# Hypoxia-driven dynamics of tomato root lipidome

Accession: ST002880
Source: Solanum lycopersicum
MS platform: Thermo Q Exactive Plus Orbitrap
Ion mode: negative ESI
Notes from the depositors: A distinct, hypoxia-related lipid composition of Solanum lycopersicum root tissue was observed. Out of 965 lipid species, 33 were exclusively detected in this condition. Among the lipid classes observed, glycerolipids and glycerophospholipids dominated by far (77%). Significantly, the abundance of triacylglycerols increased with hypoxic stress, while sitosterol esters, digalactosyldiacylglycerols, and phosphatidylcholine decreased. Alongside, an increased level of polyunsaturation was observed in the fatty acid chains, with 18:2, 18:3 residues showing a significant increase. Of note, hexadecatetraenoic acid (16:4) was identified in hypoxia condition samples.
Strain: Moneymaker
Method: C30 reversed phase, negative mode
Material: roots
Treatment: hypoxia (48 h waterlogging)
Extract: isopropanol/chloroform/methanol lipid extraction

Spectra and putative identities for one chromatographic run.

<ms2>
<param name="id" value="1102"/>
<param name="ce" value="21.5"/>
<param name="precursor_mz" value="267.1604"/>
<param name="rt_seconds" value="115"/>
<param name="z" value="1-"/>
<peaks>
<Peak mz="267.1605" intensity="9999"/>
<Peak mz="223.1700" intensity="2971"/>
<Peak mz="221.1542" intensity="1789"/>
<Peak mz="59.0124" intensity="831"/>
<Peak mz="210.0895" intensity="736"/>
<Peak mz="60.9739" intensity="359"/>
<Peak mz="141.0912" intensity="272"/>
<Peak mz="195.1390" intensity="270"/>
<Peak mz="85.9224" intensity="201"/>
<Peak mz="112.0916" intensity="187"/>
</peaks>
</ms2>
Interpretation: Ion formula C15H23O4-; adduct and structure open. Confidence 1.00.
Peak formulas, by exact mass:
141.0912 C8H13O2-
195.1390 C12H19O2-
210.0895 C11H14O4-•
221.1542 C14H21O2-
223.1700 C14H23O2-
267.1605 C15H23O4- precursor

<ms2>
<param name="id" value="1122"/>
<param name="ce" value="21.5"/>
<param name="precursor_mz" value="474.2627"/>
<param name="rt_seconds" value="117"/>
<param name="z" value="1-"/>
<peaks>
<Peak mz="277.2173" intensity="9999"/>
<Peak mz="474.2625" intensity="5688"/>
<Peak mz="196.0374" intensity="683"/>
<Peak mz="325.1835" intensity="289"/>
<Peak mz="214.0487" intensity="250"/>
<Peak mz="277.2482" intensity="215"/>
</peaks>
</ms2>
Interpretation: Level 3: LPE 18:3 | C23H42NO7P | [M-H]-. Double-bond position and branching are not determined.
Peak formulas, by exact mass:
196.0374 C5H11NO5P-
277.2173 C18H29O2-
474.2625 C23H41NO7P- precursor

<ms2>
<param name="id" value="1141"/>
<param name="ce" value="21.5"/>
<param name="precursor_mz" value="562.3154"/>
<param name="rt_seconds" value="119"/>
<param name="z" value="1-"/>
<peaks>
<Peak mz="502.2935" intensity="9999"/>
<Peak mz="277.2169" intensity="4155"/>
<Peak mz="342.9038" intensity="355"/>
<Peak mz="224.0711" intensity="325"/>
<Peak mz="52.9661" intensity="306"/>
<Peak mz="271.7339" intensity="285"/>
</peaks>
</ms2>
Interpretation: [M+HCOO]- of LPC 18:3, C26H48NO7P (rule-based lipid annotation).
Peak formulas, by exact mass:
277.2169 C18H29O2-
502.2935 C25H45NO7P-

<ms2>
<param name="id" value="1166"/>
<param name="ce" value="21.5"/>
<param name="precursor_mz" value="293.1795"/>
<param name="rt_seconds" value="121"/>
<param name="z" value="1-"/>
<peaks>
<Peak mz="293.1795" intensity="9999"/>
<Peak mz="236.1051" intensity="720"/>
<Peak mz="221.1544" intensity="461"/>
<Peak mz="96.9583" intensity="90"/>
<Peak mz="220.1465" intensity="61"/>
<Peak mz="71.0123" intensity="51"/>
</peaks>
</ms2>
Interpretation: Level 2: Myristyl sulfate | C14H30O4S | [M-H]- | CCCCCCCCCCCCCCOS(=O)(=O)O The spectrum does not place double bonds or branches.
Peak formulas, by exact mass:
221.1544 C14H21O2-
293.1795 C14H29O4S- precursor

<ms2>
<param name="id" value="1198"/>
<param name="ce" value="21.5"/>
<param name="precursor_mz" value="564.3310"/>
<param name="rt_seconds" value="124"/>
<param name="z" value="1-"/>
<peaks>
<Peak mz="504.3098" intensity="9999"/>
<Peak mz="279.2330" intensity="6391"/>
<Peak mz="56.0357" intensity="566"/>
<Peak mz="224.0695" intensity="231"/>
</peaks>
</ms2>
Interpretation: [M+HCOO]- of LPC 18:2, C26H50NO7P (rule-based lipid annotation). Double-bond position and branching are not determined.
Peak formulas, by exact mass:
279.2330 C18H31O2-
504.3098 C25H47NO7P-

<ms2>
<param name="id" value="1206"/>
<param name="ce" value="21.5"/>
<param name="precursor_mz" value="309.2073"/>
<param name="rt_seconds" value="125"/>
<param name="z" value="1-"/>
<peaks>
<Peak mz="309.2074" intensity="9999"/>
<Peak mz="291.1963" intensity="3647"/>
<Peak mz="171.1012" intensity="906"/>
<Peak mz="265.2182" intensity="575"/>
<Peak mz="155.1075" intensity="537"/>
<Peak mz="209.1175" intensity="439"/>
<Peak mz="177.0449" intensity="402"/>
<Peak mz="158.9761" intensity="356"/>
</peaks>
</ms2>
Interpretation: C18H29O4-; most likely C18H30O4 as [M-H]-. No structure assigned. Confidence 0.95.
Peak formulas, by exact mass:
155.1075 C9H15O2-
209.1175 C12H17O3-
265.2182 C17H29O2-
291.1963 C18H27O3-
309.2074 C18H29O4- precursor

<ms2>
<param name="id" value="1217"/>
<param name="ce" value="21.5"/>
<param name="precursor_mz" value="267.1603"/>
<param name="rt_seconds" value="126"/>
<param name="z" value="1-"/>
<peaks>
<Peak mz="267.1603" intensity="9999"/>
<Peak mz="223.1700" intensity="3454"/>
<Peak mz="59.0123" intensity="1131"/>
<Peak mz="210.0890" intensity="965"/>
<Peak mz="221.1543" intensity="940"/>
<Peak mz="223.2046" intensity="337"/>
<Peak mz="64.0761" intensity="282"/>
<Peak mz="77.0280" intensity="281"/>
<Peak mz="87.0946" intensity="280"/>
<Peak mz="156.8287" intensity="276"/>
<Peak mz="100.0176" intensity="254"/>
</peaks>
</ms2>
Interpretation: Ion formula C15H23O4-; adduct and structure open. Confidence 1.00.
Peak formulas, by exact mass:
210.0890 C11H14O4-•
221.1543 C14H21O2-
223.1700 C14H23O2-
267.1603 C15H23O4- precursor

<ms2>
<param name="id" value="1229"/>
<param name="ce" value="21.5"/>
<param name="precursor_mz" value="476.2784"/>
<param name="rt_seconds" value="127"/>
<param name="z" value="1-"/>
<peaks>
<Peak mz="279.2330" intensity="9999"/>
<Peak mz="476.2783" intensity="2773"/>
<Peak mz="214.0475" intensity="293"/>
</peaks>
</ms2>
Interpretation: C23H43NO7P-; most likely C23H44NO7P as [M-H]-. No structure assigned. Class: Glycerophospholipids. Confidence 1.00.
Peak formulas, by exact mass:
279.2330 C18H31O2-
476.2783 C23H43NO7P- precursor

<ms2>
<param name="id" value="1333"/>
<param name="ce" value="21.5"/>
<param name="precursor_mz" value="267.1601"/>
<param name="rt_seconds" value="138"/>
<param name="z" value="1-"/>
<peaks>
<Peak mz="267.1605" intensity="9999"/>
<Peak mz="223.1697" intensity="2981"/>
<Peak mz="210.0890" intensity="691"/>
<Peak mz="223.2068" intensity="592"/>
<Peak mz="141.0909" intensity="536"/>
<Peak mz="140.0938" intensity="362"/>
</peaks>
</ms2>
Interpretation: Ion formula C15H23O4-; adduct and structure open. Confidence 0.99.
Peak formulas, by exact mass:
210.0890 C11H14O4-•
223.1697 C14H23O2-
267.1605 C15H23O4- precursor

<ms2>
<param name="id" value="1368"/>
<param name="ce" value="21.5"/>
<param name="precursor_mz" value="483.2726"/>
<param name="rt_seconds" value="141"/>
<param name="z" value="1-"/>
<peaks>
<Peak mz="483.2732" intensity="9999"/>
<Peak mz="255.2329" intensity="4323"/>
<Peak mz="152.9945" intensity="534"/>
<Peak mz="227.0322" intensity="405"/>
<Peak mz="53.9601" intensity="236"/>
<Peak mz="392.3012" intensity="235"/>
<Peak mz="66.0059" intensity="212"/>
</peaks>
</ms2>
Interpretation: LPG 16:0, C22H45O9P, [M-H]-; lysophosphatidylglycerol by its class-specific fragments.
Peak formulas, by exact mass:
227.0322 C6H12O7P-
255.2329 C16H31O2-
483.2732 C22H44O9P- precursor

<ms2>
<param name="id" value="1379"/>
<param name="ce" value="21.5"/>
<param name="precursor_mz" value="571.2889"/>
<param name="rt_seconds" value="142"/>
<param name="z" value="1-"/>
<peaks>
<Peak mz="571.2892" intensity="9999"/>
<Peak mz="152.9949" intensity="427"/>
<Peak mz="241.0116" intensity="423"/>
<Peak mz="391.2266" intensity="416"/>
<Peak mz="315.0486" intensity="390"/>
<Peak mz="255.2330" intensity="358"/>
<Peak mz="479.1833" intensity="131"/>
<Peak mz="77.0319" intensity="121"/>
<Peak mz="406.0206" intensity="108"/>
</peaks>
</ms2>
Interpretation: LPI 16:0, C25H49O12P, [M-H]-; lysophosphatidylinositol by its class-specific fragments. The spectrum gives chain length, not branching or attachment site.
Peak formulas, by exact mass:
152.9949 C3H6O5P-
241.0116 C6H10O8P-
255.2330 C16H31O2-
315.0486 C9H16O10P-
571.2892 C25H48O12P- precursor

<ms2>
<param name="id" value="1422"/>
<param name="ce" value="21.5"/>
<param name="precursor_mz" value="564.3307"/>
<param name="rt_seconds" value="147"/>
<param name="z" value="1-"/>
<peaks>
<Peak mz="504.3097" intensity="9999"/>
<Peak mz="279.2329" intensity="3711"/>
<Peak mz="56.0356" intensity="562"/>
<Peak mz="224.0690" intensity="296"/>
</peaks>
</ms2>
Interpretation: [M+HCOO]- of LPC 18:2, C26H50NO7P (rule-based lipid annotation).
Peak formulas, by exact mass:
279.2329 C18H31O2-
504.3097 C25H47NO7P-

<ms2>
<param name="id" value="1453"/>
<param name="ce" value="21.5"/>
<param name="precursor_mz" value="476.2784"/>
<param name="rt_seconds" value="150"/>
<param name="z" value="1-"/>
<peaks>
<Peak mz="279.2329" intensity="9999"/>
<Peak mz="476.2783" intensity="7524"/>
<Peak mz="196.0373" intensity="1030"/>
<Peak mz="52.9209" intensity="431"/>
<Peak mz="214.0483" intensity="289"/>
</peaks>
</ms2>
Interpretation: C23H43NO7P-; most likely C23H44NO7P as [M-H]-. No structure assigned. Confidence 1.00.
Peak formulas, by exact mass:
196.0373 C5H11NO5P-
279.2329 C18H31O2-
476.2783 C23H43NO7P- precursor

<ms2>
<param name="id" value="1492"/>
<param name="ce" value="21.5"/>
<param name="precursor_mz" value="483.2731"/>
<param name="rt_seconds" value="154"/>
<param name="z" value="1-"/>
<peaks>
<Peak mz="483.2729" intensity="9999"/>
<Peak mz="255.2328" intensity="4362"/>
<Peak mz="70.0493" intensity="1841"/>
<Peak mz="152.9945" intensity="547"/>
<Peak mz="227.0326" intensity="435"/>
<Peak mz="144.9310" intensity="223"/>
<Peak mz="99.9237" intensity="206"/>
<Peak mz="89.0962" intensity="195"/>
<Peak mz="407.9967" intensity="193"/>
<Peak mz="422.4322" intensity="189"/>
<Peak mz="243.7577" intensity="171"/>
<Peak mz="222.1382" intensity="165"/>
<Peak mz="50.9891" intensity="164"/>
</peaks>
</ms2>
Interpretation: LPG 16:0, C22H45O9P, [M-H]-; lysophosphatidylglycerol by its class-specific fragments.
Peak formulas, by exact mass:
89.0962 C5H13O-
227.0326 C6H12O7P-
255.2328 C16H31O2-
483.2729 C22H44O9P- precursor

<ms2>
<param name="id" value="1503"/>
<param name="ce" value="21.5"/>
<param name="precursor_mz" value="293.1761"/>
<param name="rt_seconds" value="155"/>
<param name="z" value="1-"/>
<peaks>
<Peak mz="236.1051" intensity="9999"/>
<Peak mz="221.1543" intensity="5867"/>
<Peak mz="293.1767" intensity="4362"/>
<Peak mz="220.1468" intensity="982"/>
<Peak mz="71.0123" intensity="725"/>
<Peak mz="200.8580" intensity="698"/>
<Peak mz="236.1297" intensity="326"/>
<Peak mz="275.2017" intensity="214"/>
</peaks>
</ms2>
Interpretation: C17H25O4-; most likely C17H26O4 as [M-H]-. No structure assigned. Confidence 0.99.
Ranked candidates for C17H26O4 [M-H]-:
CC(C)(C)C1=CC(O)(CCC(=O)O)C=C(C(C)(C)C)C1=O 37%
CCOC(=O)C1=CC(O)(C(C)(C)C)C(=O)C(C(C)(C)C)=C1 4%
(3,5-ditert-butyl-4-hydroxyphenyl) 3-hydroxypropanoate, CC(C)(C)c1cc(OC(=O)CCO)cc(C(C)(C)C)c1O 4%
none of these 55%
Peak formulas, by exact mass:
221.1543 C14H21O2-
236.1051 C13H16O4-•
293.1767 C17H25O4- precursor

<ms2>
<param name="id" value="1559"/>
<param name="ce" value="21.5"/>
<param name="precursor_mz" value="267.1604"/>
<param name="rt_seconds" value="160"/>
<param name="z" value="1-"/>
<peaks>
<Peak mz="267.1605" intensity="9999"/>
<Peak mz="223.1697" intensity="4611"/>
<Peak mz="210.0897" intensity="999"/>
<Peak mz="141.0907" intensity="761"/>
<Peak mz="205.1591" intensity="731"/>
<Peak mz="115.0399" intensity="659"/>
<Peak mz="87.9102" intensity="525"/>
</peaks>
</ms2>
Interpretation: Ion formula C15H23O4-; adduct and structure open. Confidence 1.00.
Peak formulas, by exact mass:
115.0399 C5H7O3-
205.1591 C14H21O-
210.0897 C11H14O4-•
223.1697 C14H23O2-
267.1605 C15H23O4- precursor

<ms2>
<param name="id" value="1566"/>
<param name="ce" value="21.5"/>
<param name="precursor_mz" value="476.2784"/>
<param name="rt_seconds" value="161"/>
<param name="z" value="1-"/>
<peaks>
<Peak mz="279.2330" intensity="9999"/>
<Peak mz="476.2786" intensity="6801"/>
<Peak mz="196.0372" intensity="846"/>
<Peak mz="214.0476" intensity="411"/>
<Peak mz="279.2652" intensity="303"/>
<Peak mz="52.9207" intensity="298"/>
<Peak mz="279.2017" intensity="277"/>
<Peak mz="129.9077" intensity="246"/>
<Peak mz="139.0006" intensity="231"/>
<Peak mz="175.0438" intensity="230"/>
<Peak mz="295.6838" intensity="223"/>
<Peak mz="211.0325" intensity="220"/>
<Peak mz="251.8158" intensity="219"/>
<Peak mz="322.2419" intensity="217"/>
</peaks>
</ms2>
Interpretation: Lipid: LPE 18:2 (C23H44NO7P, [M-H]-).
Peak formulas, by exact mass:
196.0372 C5H11NO5P-
214.0476 C5H13NO6P-
279.2330 C18H31O2-
476.2786 C23H43NO7P- precursor

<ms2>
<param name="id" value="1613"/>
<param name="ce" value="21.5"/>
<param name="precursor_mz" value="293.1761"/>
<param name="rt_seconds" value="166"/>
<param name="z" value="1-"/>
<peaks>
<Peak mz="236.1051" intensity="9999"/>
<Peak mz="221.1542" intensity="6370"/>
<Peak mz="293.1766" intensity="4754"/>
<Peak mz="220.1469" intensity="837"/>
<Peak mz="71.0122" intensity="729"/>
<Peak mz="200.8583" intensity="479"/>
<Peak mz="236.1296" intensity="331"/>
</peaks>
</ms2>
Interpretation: Ion formula C17H25O4-; adduct and structure open. Confidence 1.00.
Peak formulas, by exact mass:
221.1542 C14H21O2-
236.1051 C13H16O4-•
293.1766 C17H25O4- precursor

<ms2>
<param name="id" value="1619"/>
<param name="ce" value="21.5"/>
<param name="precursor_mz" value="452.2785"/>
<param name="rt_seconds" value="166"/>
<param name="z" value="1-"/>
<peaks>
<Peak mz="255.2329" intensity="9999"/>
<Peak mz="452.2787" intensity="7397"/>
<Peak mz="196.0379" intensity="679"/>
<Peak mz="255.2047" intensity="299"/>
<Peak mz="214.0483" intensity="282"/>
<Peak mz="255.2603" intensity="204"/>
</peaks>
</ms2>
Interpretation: Lipid: LPE 16:0 (C21H44NO7P, [M-H]-).
Peak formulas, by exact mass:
196.0379 C5H11NO5P-
255.2329 C16H31O2-
452.2787 C21H43NO7P- precursor

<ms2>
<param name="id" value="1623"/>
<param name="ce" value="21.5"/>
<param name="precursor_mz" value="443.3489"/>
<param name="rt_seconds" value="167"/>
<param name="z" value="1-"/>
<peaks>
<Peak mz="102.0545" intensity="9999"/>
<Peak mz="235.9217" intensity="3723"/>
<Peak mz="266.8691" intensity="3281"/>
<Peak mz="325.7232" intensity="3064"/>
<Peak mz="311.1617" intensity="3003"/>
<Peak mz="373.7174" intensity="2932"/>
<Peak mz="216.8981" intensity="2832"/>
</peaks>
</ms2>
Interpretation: Unknown.

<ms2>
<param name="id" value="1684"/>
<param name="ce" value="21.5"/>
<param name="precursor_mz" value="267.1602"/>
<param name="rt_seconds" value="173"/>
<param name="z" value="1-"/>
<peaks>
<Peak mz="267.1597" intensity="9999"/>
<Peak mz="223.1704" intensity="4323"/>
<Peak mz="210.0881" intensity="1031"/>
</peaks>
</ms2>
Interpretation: Ion formula C15H23O4-; adduct and structure open. Confidence 1.00.
Peak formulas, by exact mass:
223.1704 C14H23O2-
267.1597 C15H23O4- precursor

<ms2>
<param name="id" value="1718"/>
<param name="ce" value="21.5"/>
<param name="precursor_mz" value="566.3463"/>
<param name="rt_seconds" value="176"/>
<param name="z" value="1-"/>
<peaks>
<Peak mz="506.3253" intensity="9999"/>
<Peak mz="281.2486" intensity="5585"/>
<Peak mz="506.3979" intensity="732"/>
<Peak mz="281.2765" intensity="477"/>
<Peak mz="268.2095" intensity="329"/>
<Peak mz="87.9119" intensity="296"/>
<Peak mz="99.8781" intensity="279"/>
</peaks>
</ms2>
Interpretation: lysophosphatidylcholine; LPC 18:1; C26H52NO7P; [M+HCOO]-.
Peak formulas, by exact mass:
281.2486 C18H33O2-
506.3253 C25H49NO7P-

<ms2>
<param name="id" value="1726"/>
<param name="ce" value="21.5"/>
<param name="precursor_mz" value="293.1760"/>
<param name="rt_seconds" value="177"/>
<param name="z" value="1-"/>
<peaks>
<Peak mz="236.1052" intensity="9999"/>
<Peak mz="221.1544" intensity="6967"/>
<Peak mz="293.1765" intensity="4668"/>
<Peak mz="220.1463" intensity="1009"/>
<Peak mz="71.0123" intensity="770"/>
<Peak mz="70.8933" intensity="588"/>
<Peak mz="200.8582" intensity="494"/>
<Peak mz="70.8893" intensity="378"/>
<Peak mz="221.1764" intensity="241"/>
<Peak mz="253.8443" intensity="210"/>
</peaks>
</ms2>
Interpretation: Ion formula C17H25O4-; adduct and structure open. Confidence 1.00.
Peak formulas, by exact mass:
220.1463 C14H20O2-•
221.1544 C14H21O2-
236.1052 C13H16O4-•
293.1765 C17H25O4- precursor

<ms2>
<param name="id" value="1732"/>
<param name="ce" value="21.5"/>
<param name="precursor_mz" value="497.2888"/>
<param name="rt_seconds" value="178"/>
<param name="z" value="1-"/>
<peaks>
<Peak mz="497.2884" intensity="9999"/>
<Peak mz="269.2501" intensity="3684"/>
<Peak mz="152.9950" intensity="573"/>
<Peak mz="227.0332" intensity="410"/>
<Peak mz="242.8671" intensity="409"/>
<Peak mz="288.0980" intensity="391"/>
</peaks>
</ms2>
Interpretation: Lipid: LPG 17:0 (C23H47O9P, [M-H]-).
Peak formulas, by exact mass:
152.9950 C3H6O5P-
227.0332 C6H12O7P-
497.2884 C23H46O9P- precursor

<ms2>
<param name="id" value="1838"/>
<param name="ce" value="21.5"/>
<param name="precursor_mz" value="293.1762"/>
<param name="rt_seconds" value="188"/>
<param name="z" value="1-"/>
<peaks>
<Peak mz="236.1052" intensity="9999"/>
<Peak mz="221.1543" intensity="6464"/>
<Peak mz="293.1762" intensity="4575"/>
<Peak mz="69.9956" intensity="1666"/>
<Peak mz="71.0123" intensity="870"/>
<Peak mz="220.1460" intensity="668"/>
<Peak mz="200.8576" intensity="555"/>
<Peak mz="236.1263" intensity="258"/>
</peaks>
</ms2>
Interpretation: C17H25O4-; most likely C17H26O4 as [M-H]-. No structure assigned. Confidence 0.98.
Ranked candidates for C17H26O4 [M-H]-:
CC(C)(C)C1=CC(O)(CCC(=O)O)C=C(C(C)(C)C)C1=O 37%
CCOC(=O)C1=CC(O)(C(C)(C)C)C(=O)C(C(C)(C)C)=C1 4%
(3,5-ditert-butyl-4-hydroxyphenyl) 3-hydroxypropanoate, CC(C)(C)c1cc(OC(=O)CCO)cc(C(C)(C)C)c1O 4%
none of these 55%
Peak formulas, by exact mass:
221.1543 C14H21O2-
236.1052 C13H16O4-•
293.1762 C17H25O4- precursor

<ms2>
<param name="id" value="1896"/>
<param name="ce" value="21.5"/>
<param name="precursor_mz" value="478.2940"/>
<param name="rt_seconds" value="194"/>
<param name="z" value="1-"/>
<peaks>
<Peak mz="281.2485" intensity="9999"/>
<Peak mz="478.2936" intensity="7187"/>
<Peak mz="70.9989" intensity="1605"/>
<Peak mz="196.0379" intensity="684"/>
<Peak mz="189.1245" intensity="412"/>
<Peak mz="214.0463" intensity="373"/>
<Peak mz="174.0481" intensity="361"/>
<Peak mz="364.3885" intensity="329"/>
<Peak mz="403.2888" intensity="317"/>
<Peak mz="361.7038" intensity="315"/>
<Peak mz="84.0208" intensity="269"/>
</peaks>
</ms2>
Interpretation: [M-H]- of LPE 18:1, C23H46NO7P (rule-based lipid annotation).
Peak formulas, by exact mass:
196.0379 C5H11NO5P-
281.2485 C18H33O2-
478.2936 C23H45NO7P- precursor

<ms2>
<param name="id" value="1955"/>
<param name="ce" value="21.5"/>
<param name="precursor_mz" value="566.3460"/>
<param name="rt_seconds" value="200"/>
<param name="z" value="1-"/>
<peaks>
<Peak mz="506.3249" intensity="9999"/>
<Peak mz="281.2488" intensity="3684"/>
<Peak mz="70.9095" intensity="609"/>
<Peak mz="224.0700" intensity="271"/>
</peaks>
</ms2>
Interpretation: lysophosphatidylcholine; LPC 18:1; C26H52NO7P; [M+HCOO]-.
Peak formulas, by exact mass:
281.2488 C18H33O2-
506.3249 C25H49NO7P-

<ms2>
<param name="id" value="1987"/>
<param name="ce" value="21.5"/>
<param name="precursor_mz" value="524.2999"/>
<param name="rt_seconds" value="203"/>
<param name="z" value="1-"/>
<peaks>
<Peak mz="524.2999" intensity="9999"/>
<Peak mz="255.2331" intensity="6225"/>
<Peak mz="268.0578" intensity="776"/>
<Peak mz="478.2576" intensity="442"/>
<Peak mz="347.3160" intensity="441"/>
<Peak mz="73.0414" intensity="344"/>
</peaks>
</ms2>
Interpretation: Ion formula C24H47NO9P-; adduct and structure open. Confidence 0.95.
Peak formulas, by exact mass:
255.2331 C16H31O2-
347.3160 C20H43O4-
478.2576 C22H41NO8P-
524.2999 C24H47NO9P- precursor

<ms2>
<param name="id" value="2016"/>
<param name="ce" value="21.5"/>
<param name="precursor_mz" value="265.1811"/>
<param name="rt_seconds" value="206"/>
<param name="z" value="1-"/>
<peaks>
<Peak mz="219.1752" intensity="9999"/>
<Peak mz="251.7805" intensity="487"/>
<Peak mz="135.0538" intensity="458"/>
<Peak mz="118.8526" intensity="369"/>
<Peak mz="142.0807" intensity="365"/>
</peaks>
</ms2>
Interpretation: Ion formula C16H25O3-; adduct and structure open. Confidence 0.97.
Peak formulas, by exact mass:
219.1752 C15H23O-

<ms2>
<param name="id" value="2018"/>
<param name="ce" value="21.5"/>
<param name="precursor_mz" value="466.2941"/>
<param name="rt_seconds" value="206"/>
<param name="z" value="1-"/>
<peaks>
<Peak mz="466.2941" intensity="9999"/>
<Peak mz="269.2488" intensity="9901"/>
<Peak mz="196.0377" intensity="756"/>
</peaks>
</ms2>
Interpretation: [M-H]- of LPE 17:0, C22H46NO7P (rule-based lipid annotation).
Peak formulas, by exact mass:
196.0377 C5H11NO5P-
269.2488 C17H33O2-
466.2941 C22H45NO7P- precursor

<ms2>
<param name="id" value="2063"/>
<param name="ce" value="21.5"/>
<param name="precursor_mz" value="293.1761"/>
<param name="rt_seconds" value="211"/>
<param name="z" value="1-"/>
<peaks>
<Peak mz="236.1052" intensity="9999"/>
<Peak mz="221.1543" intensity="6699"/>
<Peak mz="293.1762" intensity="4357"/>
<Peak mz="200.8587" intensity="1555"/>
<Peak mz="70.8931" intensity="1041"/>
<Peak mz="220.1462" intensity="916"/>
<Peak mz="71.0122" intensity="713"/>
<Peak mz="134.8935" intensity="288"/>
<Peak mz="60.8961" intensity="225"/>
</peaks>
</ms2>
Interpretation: C17H25O4-; most likely C17H26O4 as [M-H]-. No structure assigned. Confidence 0.98.
Ranked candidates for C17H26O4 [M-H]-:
CC(C)(C)C1=CC(O)(CCC(=O)O)C=C(C(C)(C)C)C1=O 36%
CCOC(=O)C1=CC(O)(C(C)(C)C)C(=O)C(C(C)(C)C)=C1 4%
(3,5-ditert-butyl-4-hydroxyphenyl) 3-hydroxypropanoate, CC(C)(C)c1cc(OC(=O)CCO)cc(C(C)(C)C)c1O 4%
none of these 56%
Peak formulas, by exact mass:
221.1543 C14H21O2-
236.1052 C13H16O4-•
293.1762 C17H25O4- precursor

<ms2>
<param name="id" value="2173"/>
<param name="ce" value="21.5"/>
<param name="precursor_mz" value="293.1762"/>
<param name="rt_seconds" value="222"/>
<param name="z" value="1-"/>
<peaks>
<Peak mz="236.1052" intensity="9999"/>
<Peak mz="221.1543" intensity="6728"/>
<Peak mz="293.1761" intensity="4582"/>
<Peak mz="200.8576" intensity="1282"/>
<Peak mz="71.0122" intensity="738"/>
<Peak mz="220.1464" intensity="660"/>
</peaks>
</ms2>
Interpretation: Ion formula C17H25O4-; adduct and structure open. Confidence 1.00.
Peak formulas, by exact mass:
221.1543 C14H21O2-
236.1052 C13H16O4-•
293.1761 C17H25O4- precursor

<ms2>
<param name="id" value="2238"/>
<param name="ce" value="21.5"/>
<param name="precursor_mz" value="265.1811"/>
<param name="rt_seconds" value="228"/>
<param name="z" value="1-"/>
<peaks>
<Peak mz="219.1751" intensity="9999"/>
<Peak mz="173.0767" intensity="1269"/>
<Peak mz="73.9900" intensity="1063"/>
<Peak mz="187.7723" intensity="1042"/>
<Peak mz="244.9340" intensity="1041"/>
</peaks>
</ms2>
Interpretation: Ion formula C16H25O3-; adduct and structure open. Confidence 0.93.
Peak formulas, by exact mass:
219.1751 C15H23O-
